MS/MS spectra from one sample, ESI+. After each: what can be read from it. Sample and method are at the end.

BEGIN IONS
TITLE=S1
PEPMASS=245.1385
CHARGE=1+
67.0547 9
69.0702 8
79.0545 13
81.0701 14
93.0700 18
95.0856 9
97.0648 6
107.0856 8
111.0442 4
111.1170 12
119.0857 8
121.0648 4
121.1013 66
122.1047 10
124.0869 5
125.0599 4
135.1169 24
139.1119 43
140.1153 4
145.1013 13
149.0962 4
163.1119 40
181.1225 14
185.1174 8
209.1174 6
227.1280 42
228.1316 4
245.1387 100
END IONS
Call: The ion is C12H21O5+. Confidence 1.00. tR 178 s.
Peak assignments: 67.0547 = C5H7+ loss of C7H14O5 | 69.0702 = C5H9+ loss of C7H12O5 | 79.0545 = C6H7+ loss of C6H14O5 | 81.0701 = C6H9+ loss of C6H12O5 | 93.0700 = C7H9+ loss of C5H12O5 | 95.0856 = C7H11+ loss of C5H10O5 | 97.0648 = C6H9O+ loss of C6H12O4 | 107.0856 = C8H11+ loss of C4H10O5 | 111.0442 = C6H7O2+ loss of C6H14O3 | 111.1170 = C8H15+ loss of C4H6O5 | 119.0857 = C9H11+ loss of C3H10O5 | 121.0648 = C8H9O+ loss of C4H12O4 | 121.1013 = C9H13+ loss of C3H8O5 | 125.0599 = C7H9O2+ loss of C5H12O3 | 135.1169 = C10H15+ loss of C2H6O5 | 139.1119 = C9H15O+ loss of C3H6O4 | 145.1013 = C11H13+ loss of CH8O5 | 149.0962 = C10H13O+ loss of C2H8O4 | 163.1119 = C11H15O+ loss of CH6O4 | 181.1225 = C11H17O2+ loss of CH2O2 + H2O | 185.1174 = C10H17O3+ loss of C2H4O2 | 209.1174 = C12H17O3+ loss of 2 H2O | 227.1280 = C12H19O4+ loss of H2O | 245.1387 = C12H21O5+ precursor

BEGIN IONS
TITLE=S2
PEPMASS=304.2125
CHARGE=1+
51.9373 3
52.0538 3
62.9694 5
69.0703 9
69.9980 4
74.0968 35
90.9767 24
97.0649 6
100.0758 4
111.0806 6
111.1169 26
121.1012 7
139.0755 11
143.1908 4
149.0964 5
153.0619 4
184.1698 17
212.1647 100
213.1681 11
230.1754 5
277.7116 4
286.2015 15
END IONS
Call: Ion C15H30NO5+, likely [M+H]+ of C15H29NO5; structure open. Likely class: Fatty Acyls. Confidence 0.98. tR 182 s.
Peak assignments: 69.0703 = C5H9+ | 74.0968 = C4H12N+ | 97.0649 = C6H9O+ | 100.0758 = C5H10NO+ | 111.0806 = C7H11O+ loss of C8H19NO4 | 111.1169 = C8H15+ loss of C7H15NO5 | 121.1012 = C9H13+ loss of C6H17NO5 | 139.0755 = C8H11O2+ loss of C7H19NO3 | 149.0964 = C10H13O+ loss of C5H17NO4 | 184.1698 = C11H22NO+ loss of C4H8O4 | 212.1647 = C12H22NO2+ loss of C3H8O3 | 230.1754 = C12H24NO3+ loss of C3H6O2 | 286.2015 = C15H28NO4+ loss of H2O
Structure candidates for C15H29NO5 [M+H]+, most likely first: CCN(CC)C(=O)CCCCCCC(=O)OCC(O)CO (in silico), p=0.11 | something else, p=0.89

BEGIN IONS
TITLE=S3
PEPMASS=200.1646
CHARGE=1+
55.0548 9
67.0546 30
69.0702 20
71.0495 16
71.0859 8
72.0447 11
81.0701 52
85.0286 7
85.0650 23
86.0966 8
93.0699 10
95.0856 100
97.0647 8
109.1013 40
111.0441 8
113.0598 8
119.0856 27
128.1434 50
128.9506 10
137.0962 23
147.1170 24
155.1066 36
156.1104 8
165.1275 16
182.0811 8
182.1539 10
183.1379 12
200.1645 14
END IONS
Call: The ion is C11H22NO2+. Confidence 0.99. tR 194 s.
Peak assignments: 55.0548 = C4H7+ loss of C7H15NO2 | 67.0546 = C5H7+ loss of C6H15NO2 | 69.0702 = C5H9+ loss of C6H13NO2 | 71.0495 = C4H7O+ loss of C7H15NO | 71.0859 = C5H11+ loss of C6H11NO2 | 81.0701 = C6H9+ loss of C5H13NO2 | 85.0286 = C4H5O2+ loss of C7H17N | 85.0650 = C5H9O+ loss of C6H13NO | 93.0699 = C7H9+ loss of C4H13NO2 | 95.0856 = C7H11+ loss of C4H11NO2 | 97.0647 = C6H9O+ loss of C5H13NO | 109.1013 = C8H13+ loss of C3H9NO2 | 113.0598 = C6H9O2+ loss of C5H13N | 119.0856 = C9H11+ loss of C2H11NO2 | 137.0962 = C9H13O+ loss of C2H9NO | 147.1170 = C11H15+ loss of 2 H2O + NH3 | 155.1066 = C9H15O2+ loss of C2H7N | 165.1275 = C11H17O+ loss of H2O + NH3 | 182.1539 = C11H20NO+ loss of H2O | 183.1379 = C11H19O2+ loss of NH3 | 200.1645 = C11H22NO2+ precursor

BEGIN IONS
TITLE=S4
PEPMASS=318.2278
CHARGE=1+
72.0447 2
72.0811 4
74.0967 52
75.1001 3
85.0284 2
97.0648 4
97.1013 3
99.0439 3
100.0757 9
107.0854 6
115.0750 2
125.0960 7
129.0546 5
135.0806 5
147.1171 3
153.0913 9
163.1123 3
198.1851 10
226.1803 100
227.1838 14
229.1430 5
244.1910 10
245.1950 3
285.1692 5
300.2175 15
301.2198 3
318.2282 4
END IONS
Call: Ion C16H32NO5+, likely [M+H]+ of C16H31NO5; structure open. Confidence 0.99. tR 195 s.
Peak assignments: 74.0967 = C4H12N+ | 97.0648 = C6H9O+ | 100.0757 = C5H10NO+ | 107.0854 = C8H11+ | 125.0960 = C8H13O+ loss of C8H19NO4 | 129.0546 = C6H9O3+ loss of C10H23NO2 | 135.0806 = C9H11O+ loss of C7H21NO4 | 153.0913 = C9H13O2+ loss of C7H19NO3 | 198.1851 = C12H24NO+ loss of C4H8O4 | 226.1803 = C13H24NO2+ loss of C3H8O3 | 229.1430 = C12H21O4+ loss of C4H11NO | 244.1910 = C13H26NO3+ loss of C3H6O2 | 300.2175 = C16H30NO4+ loss of H2O | 318.2282 = C16H32NO5+ precursor
Structure candidates for C16H31NO5 [M+H]+, most likely first: CCN(CC)C(=O)CCCCCCCC(=O)OCC(O)CO (in silico), p=0.11 | something else, p=0.89

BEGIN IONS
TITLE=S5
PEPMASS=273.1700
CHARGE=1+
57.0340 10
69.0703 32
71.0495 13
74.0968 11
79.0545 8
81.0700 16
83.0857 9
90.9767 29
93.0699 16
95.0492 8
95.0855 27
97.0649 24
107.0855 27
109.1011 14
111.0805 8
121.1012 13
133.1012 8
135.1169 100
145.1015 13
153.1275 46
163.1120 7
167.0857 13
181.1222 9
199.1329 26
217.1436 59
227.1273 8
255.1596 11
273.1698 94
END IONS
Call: The ion is C14H25O5+. Confidence 0.99. tR 200 s.
Peak assignments: 57.0340 = C3H5O+ | 69.0703 = C5H9+ | 71.0495 = C4H7O+ | 79.0545 = C6H7+ loss of C8H18O5 | 81.0700 = C6H9+ loss of C8H16O5 | 83.0857 = C6H11+ loss of C8H14O5 | 93.0699 = C7H9+ loss of C7H16O5 | 95.0492 = C6H7O+ loss of C8H18O4 | 95.0855 = C7H11+ loss of C7H14O5 | 97.0649 = C6H9O+ loss of C8H16O4 | 107.0855 = C8H11+ loss of C6H14O5 | 109.1011 = C8H13+ loss of C6H12O5 | 111.0805 = C7H11O+ loss of C7H14O4 | 121.1012 = C9H13+ loss of C5H12O5 | 133.1012 = C10H13+ loss of C4H12O5 | 135.1169 = C10H15+ loss of C4H10O5 | 145.1015 = C11H13+ loss of C3H12O5 | 153.1275 = C10H17O+ loss of C4H8O4 | 163.1120 = C11H15O+ loss of C3H10O4 | 181.1222 = C11H17O2+ loss of C3H8O3 | 199.1329 = C11H19O3+ loss of C3H6O2 | 217.1436 = C11H21O4+ loss of C3H4O | 227.1273 = C12H19O4+ loss of C2H6O | 255.1596 = C14H23O4+ loss of H2O | 273.1698 = C14H25O5+ precursor

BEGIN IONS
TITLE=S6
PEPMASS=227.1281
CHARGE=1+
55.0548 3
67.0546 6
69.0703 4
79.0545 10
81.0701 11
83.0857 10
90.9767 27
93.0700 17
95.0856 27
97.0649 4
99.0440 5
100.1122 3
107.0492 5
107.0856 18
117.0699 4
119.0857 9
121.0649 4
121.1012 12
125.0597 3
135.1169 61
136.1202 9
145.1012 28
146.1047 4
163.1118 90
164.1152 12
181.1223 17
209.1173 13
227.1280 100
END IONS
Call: The ion is C12H19O4+. Confidence 1.00. tR 201 s.
Peak assignments: 67.0546 = C5H7+ loss of C7H12O4 | 69.0703 = C5H9+ loss of C7H10O4 | 79.0545 = C6H7+ loss of C6H12O4 | 81.0701 = C6H9+ loss of C6H10O4 | 83.0857 = C6H11+ loss of C6H8O4 | 93.0700 = C7H9+ loss of C5H10O4 | 95.0856 = C7H11+ loss of C5H8O4 | 99.0440 = C5H7O2+ loss of C7H12O2 | 107.0492 = C7H7O+ loss of C5H12O3 | 107.0856 = C8H11+ loss of C4H8O4 | 117.0699 = C9H9+ loss of C3H10O4 | 119.0857 = C9H11+ loss of C3H8O4 | 121.0649 = C8H9O+ loss of C4H10O3 | 121.1012 = C9H13+ loss of C3H6O4 | 135.1169 = C10H15+ loss of C2H4O4 | 145.1012 = C11H13+ loss of CH6O4 | 163.1118 = C11H15O+ loss of CH2O2 + H2O | 181.1223 = C11H17O2+ loss of CH2O2 | 209.1173 = C12H17O3+ loss of H2O | 227.1280 = C12H19O4+ precursor

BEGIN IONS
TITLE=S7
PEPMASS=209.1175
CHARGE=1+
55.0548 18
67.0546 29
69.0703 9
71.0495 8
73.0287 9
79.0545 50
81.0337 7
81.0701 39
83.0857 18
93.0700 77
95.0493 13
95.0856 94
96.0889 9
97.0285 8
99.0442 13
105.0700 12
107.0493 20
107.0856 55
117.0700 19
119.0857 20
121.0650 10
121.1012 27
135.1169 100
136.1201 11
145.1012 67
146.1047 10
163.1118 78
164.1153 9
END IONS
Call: The ion is C12H17O3+. Confidence 1.00. tR 202 s.
Peak assignments: 55.0548 = C4H7+ loss of C8H10O3 | 67.0546 = C5H7+ loss of C7H10O3 | 69.0703 = C5H9+ loss of C7H8O3 | 71.0495 = C4H7O+ loss of C8H10O2 | 73.0287 = C3H5O2+ loss of C9H12O | 79.0545 = C6H7+ loss of C6H10O3 | 81.0337 = C5H5O+ loss of C7H12O2 | 81.0701 = C6H9+ loss of C6H8O3 | 83.0857 = C6H11+ loss of C6H6O3 | 93.0700 = C7H9+ loss of C5H8O3 | 95.0493 = C6H7O+ loss of C6H10O2 | 95.0856 = C7H11+ loss of C5H6O3 | 97.0285 = C5H5O2+ loss of C7H12O | 99.0442 = C5H7O2+ loss of C7H10O | 105.0700 = C8H9+ loss of C4H8O3 | 107.0493 = C7H7O+ loss of C5H10O2 | 107.0856 = C8H11+ loss of C4H6O3 | 117.0700 = C9H9+ loss of C3H8O3 | 119.0857 = C9H11+ loss of C3H6O3 | 121.0650 = C8H9O+ loss of C4H8O2 | 121.1012 = C9H13+ loss of C3H4O3 | 135.1169 = C10H15+ loss of C2H2O3 | 145.1012 = C11H13+ loss of CH2O2 + H2O | 163.1118 = C11H15O+ loss of CH2O2

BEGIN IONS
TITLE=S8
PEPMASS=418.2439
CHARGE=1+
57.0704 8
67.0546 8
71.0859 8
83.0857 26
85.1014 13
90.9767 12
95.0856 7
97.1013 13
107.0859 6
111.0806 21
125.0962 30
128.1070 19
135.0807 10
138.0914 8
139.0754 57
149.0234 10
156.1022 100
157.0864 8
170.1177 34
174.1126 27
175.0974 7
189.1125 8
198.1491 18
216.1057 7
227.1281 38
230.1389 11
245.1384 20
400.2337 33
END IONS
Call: The ion is C20H36NO8+. Confidence 1.00. tR 202 s.
Peak assignments: 57.0704 = C4H9+ | 67.0546 = C5H7+ | 71.0859 = C5H11+ | 83.0857 = C6H11+ | 85.1014 = C6H13+ | 95.0856 = C7H11+ | 97.1013 = C7H13+ | 107.0859 = C8H11+ | 111.0806 = C7H11O+ | 125.0962 = C8H13O+ | 128.1070 = C7H14NO+ | 135.0807 = C9H11O+ | 138.0914 = C8H12NO+ | 139.0754 = C8H11O2+ | 149.0234 = C8H5O3+ | 156.1022 = C8H14NO2+ | 157.0864 = C8H13O3+ | 170.1177 = C9H16NO2+ | 174.1126 = C8H16NO3+ | 175.0974 = C8H15O4+ | 189.1125 = C9H17O4+ | 198.1491 = C11H20NO2+ | 227.1281 = C12H19O4+ loss of C8H17NO4 | 230.1389 = C11H20NO4+ loss of C9H16O4 | 245.1384 = C12H21O5+ loss of C8H15NO3 | 400.2337 = C20H34NO7+ loss of H2O

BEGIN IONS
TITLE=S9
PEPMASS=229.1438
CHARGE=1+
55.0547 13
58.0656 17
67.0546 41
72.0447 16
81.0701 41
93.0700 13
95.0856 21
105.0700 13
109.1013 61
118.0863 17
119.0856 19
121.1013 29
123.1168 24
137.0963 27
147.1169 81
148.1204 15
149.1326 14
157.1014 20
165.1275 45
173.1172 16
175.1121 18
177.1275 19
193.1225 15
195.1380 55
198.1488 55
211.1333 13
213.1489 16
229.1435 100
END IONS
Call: The ion is C12H21O4+. Confidence 1.00. tR 209 s.
Peak assignments: 55.0547 = C4H7+ loss of C8H14O4 | 67.0546 = C5H7+ loss of C7H14O4 | 81.0701 = C6H9+ loss of C6H12O4 | 93.0700 = C7H9+ loss of C5H12O4 | 95.0856 = C7H11+ loss of C5H10O4 | 105.0700 = C8H9+ loss of C4H12O4 | 109.1013 = C8H13+ loss of C4H8O4 | 119.0856 = C9H11+ loss of C3H10O4 | 121.1013 = C9H13+ loss of C3H8O4 | 123.1168 = C9H15+ loss of C3H6O4 | 137.0963 = C9H13O+ loss of C3H8O3 | 147.1169 = C11H15+ loss of CH6O4 | 149.1326 = C11H17+ loss of CH4O4 | 157.1014 = C12H13+ loss of H8O4 | 165.1275 = C11H17O+ loss of CH2O2 + H2O | 173.1172 = C9H17O3+ loss of C3H4O | 175.1121 = C12H15O+ loss of 3 H2O | 193.1225 = C12H17O2+ loss of 2 H2O | 211.1333 = C12H19O3+ loss of H2O | 229.1435 = C12H21O4+ precursor

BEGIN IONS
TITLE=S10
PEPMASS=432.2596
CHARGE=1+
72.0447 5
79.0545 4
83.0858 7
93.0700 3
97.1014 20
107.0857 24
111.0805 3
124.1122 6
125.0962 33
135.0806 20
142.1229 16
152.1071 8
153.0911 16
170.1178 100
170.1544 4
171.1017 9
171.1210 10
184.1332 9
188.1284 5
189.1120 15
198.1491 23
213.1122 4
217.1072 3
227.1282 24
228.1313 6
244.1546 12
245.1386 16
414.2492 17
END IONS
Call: The ion is C21H38NO8+. Confidence 0.93. tR 211 s.
Peak assignments: 72.0447 = C3H6NO+ | 79.0545 = C6H7+ | 83.0858 = C6H11+ | 97.1014 = C7H13+ | 107.0857 = C8H11+ | 124.1122 = C8H14N+ | 125.0962 = C8H13O+ | 135.0806 = C9H11O+ | 142.1229 = C8H16NO+ | 152.1071 = C9H14NO+ | 153.0911 = C9H13O2+ | 170.1178 = C9H16NO2+ | 171.1017 = C9H15O3+ | 184.1332 = C10H18NO2+ | 188.1284 = C9H18NO3+ | 189.1120 = C9H17O4+ | 198.1491 = C11H20NO2+ | 213.1122 = C11H17O4+ | 227.1282 = C12H19O4+ | 244.1546 = C12H22NO4+ loss of C9H16O4 | 245.1386 = C12H21O5+ loss of C9H17NO3 | 414.2492 = C21H36NO7+ loss of H2O

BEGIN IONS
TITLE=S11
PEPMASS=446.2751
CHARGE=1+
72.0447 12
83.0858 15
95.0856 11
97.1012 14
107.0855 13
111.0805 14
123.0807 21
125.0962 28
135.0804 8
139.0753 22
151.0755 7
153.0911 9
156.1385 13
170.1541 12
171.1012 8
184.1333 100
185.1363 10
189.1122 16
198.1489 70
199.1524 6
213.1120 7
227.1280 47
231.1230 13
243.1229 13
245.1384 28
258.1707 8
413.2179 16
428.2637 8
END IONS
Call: The ion is C22H40NO8+. Confidence 0.99. tR 220 s.
Peak assignments: 72.0447 = C3H6NO+ | 83.0858 = C6H11+ | 95.0856 = C7H11+ | 97.1012 = C7H13+ | 107.0855 = C8H11+ | 111.0805 = C7H11O+ | 123.0807 = C8H11O+ | 125.0962 = C8H13O+ | 135.0804 = C9H11O+ | 139.0753 = C8H11O2+ | 151.0755 = C9H11O2+ | 153.0911 = C9H13O2+ | 156.1385 = C9H18NO+ | 170.1541 = C10H20NO+ | 171.1012 = C9H15O3+ | 184.1333 = C10H18NO2+ | 189.1122 = C9H17O4+ | 198.1489 = C11H20NO2+ | 213.1120 = C11H17O4+ | 227.1280 = C12H19O4+ | 231.1230 = C11H19O5+ | 243.1229 = C12H19O5+ | 245.1384 = C12H21O5+ | 258.1707 = C13H24NO4+ loss of C9H16O4 | 428.2637 = C22H38NO7+ loss of H2O

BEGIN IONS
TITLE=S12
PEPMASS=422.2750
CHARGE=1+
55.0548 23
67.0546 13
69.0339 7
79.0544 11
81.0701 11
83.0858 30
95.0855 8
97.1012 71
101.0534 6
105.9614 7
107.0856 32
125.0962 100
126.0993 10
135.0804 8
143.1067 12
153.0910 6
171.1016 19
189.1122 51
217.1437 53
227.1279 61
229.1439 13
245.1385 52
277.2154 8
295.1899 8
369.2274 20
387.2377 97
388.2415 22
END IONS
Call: Ion C20H40NO8+, likely [M+NH4]+ of C20H36O8; structure open. Confidence 0.98. tR 223 s.
Peak assignments: 55.0548 = C4H7+ | 67.0546 = C5H7+ | 69.0339 = C4H5O+ | 79.0544 = C6H7+ | 81.0701 = C6H9+ | 83.0858 = C6H11+ | 95.0855 = C7H11+ | 97.1012 = C7H13+ | 107.0856 = C8H11+ | 125.0962 = C8H13O+ | 135.0804 = C9H11O+ | 143.1067 = C8H15O2+ | 153.0910 = C9H13O2+ | 171.1016 = C9H15O3+ | 189.1122 = C9H17O4+ | 217.1437 = C11H21O4+ | 227.1279 = C12H19O4+ loss of C8H21NO4 | 229.1439 = C12H21O4+ loss of C8H19NO4 | 245.1385 = C12H21O5+ loss of C8H19NO3 | 295.1899 = C17H27O4+ loss of C3H13NO4 | 369.2274 = C20H33O6+ loss of 2 H2O + NH3 | 387.2377 = C20H35O7+ loss of H2O + NH3

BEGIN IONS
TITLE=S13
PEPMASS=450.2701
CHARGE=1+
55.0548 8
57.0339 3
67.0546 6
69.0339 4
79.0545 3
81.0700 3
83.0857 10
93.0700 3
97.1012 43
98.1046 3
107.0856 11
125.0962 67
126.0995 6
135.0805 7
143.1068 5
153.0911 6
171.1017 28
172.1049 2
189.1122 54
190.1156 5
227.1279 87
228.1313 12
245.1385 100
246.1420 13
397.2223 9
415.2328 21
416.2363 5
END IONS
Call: Ion formula probably C21H40NO9+. tR 228 s.
Peak assignments: 55.0548 = C4H7+ | 67.0546 = C5H7+ | 69.0339 = C4H5O+ | 83.0857 = C6H11+ | 97.1012 = C7H13+ | 107.0856 = C8H11+ | 125.0962 = C8H13O+ | 135.0805 = C9H11O+ | 143.1068 = C8H15O2+ | 153.0911 = C9H13O2+ | 171.1017 = C9H15O3+ | 189.1122 = C9H17O4+ | 227.1279 = C12H19O4+ | 245.1385 = C12H21O5+ | 397.2223 = C21H33O7+ loss of 2 H2O + NH3 | 415.2328 = C21H35O8+ loss of H2O + NH3

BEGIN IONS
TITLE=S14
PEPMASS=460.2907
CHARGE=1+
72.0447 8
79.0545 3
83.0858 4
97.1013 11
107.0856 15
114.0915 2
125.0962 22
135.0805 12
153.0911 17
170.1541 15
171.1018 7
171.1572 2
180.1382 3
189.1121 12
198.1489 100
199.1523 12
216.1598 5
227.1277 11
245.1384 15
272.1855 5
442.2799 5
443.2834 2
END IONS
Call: The ion is C23H42NO8+. Confidence 0.99. tR 231 s.
Peak assignments: 72.0447 = C3H6NO+ | 83.0858 = C6H11+ | 97.1013 = C7H13+ | 107.0856 = C8H11+ | 125.0962 = C8H13O+ | 135.0805 = C9H11O+ | 153.0911 = C9H13O2+ | 170.1541 = C10H20NO+ | 171.1018 = C9H15O3+ | 189.1121 = C9H17O4+ | 198.1489 = C11H20NO2+ | 216.1598 = C11H22NO3+ | 227.1277 = C12H19O4+ | 245.1384 = C12H21O5+ | 272.1855 = C14H26NO4+ loss of C9H16O4 | 442.2799 = C23H40NO7+ loss of H2O

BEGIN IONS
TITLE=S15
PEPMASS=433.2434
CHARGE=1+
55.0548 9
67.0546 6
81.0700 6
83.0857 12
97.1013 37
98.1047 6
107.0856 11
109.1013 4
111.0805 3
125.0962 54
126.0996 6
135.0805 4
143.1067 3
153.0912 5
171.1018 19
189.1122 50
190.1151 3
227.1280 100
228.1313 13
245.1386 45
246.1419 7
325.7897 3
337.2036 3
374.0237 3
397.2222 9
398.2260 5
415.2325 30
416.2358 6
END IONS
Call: Ion formula probably C21H37O9+. tR 233 s.
Peak assignments: 55.0548 = C4H7+ | 67.0546 = C5H7+ | 81.0700 = C6H9+ | 83.0857 = C6H11+ | 97.1013 = C7H13+ | 107.0856 = C8H11+ | 125.0962 = C8H13O+ | 135.0805 = C9H11O+ | 153.0912 = C9H13O2+ | 171.1018 = C9H15O3+ | 189.1122 = C9H17O4+ | 227.1280 = C12H19O4+ | 245.1386 = C12H21O5+ loss of C9H16O4 | 397.2222 = C21H33O7+ loss of 2 H2O | 415.2325 = C21H35O8+ loss of H2O

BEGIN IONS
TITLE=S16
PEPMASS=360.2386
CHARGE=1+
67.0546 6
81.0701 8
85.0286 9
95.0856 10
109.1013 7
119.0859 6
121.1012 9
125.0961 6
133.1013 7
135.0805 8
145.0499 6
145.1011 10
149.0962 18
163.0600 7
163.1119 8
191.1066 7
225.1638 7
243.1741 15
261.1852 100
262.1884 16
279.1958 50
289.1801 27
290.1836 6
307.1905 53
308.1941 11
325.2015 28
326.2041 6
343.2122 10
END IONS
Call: Ion C18H34NO6+, likely [M+NH4]+ of C18H30O6; structure open. Confidence 0.97. tR 237 s.
Peak assignments: 67.0546 = C5H7+ | 81.0701 = C6H9+ | 85.0286 = C4H5O2+ | 95.0856 = C7H11+ | 109.1013 = C8H13+ | 119.0859 = C9H11+ | 121.1012 = C9H13+ | 125.0961 = C8H13O+ | 133.1013 = C10H13+ | 135.0805 = C9H11O+ | 145.0499 = C6H9O4+ | 145.1011 = C11H13+ | 149.0962 = C10H13O+ | 163.0600 = C6H11O5+ loss of C12H23NO | 163.1119 = C11H15O+ loss of C7H19NO5 | 191.1066 = C12H15O2+ loss of C6H19NO4 | 225.1638 = C17H21+ loss of CH13NO6 | 243.1741 = C17H23O+ loss of CH11NO5 | 261.1852 = C17H25O2+ loss of CH9NO4 | 279.1958 = C17H27O3+ loss of CH7NO3 | 289.1801 = C18H25O3+ loss of H9NO3 | 307.1905 = C18H27O4+ loss of 2 H2O + NH3 | 325.2015 = C18H29O5+ loss of H2O + NH3 | 343.2122 = C18H31O6+ loss of NH3

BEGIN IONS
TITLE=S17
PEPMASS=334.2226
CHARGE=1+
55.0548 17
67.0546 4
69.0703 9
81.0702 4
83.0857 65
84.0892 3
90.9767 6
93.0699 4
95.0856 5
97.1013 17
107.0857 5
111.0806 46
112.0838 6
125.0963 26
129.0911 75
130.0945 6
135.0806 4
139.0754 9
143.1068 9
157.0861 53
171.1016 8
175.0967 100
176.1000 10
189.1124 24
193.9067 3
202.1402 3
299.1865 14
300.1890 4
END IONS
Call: Ion C16H32NO6+, likely [M+NH4]+ of C16H28O6; structure open. Confidence 0.98. tR 239 s.
Peak assignments: 55.0548 = C4H7+ | 67.0546 = C5H7+ | 69.0703 = C5H9+ | 83.0857 = C6H11+ | 95.0856 = C7H11+ | 97.1013 = C7H13+ | 107.0857 = C8H11+ | 111.0806 = C7H11O+ | 125.0963 = C8H13O+ | 129.0911 = C7H13O2+ | 139.0754 = C8H11O2+ loss of C8H21NO4 | 143.1068 = C8H15O2+ loss of C8H17NO4 | 157.0861 = C8H13O3+ loss of C8H19NO3 | 171.1016 = C9H15O3+ loss of C7H17NO3 | 175.0967 = C8H15O4+ loss of C8H17NO2 | 189.1124 = C9H17O4+ loss of C7H15NO2 | 299.1865 = C16H27O5+ loss of H2O + NH3

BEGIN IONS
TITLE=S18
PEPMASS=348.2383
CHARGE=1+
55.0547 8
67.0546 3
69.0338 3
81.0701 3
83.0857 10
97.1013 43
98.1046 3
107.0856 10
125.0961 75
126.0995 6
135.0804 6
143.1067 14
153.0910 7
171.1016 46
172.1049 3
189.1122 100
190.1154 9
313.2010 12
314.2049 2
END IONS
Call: Ion C17H34NO6+, likely [M+NH4]+ of C17H30O6; structure open. Likely class: Fatty Acyls. Confidence 0.98. tR 252 s.
Peak assignments: 55.0547 = C4H7+ | 83.0857 = C6H11+ | 97.1013 = C7H13+ | 107.0856 = C8H11+ | 125.0961 = C8H13O+ | 135.0804 = C9H11O+ | 143.1067 = C8H15O2+ | 153.0910 = C9H13O2+ loss of C8H21NO4 | 171.1016 = C9H15O3+ loss of C8H19NO3 | 189.1122 = C9H17O4+ loss of C8H17NO2 | 313.2010 = C17H29O5+ loss of H2O + NH3

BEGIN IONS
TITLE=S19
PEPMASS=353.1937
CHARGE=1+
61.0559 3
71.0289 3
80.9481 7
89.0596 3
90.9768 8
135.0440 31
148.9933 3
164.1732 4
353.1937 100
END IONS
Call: Ion C17H30NaO6+, likely [M+Na]+ of C17H30O6; structure open. Another ion of the same compound would help confirm this. Confidence 0.92. tR 252 s.
Peak assignments: 89.0596 = C4H9O2+ | 135.0440 = C8H7O2+ | 353.1937 = C17H30NaO6+ precursor

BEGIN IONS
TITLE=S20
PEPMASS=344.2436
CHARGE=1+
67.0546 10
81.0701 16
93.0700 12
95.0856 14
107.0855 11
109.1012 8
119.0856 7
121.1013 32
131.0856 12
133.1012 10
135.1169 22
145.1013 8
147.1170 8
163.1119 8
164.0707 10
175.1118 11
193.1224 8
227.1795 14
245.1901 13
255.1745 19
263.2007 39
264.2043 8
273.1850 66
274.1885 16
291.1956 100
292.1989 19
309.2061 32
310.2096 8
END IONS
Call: Ion C18H34NO5+, likely [M+NH4]+ of C18H30O5; structure open. Confidence 0.99. tR 254 s.
Peak assignments: 67.0546 = C5H7+ | 81.0701 = C6H9+ | 93.0700 = C7H9+ | 95.0856 = C7H11+ | 107.0855 = C8H11+ | 109.1012 = C8H13+ | 119.0856 = C9H11+ | 121.1013 = C9H13+ | 131.0856 = C10H11+ | 133.1012 = C10H13+ | 135.1169 = C10H15+ | 145.1013 = C11H13+ loss of C7H21NO5 | 147.1170 = C11H15+ loss of C7H19NO5 | 163.1119 = C11H15O+ loss of C7H19NO4 | 164.0707 = C9H10NO2+ loss of C9H24O3 | 175.1118 = C12H15O+ loss of C6H19NO4 | 227.1795 = C17H23+ loss of CH11NO5 | 245.1901 = C17H25O+ loss of CH9NO4 | 255.1745 = C18H23O+ loss of H11NO4 | 263.2007 = C17H27O2+ loss of CH7NO3 | 273.1850 = C18H25O2+ loss of H9NO3 | 291.1956 = C18H27O3+ loss of 2 H2O + NH3 | 309.2061 = C18H29O4+ loss of H2O + NH3

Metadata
Organism: Homo sapiens
Mass spectrometer: Q Exactive
Study design: Human milk samples from a biorepository were profiled by untargeted LC-MS/MS. The runs include milk samples, solvent and no-injection blanks, and pooled QC mixes. No intervention or group comparison is defined.
Material: human milk
Tags: Human milk, Breastmilk
MassIVE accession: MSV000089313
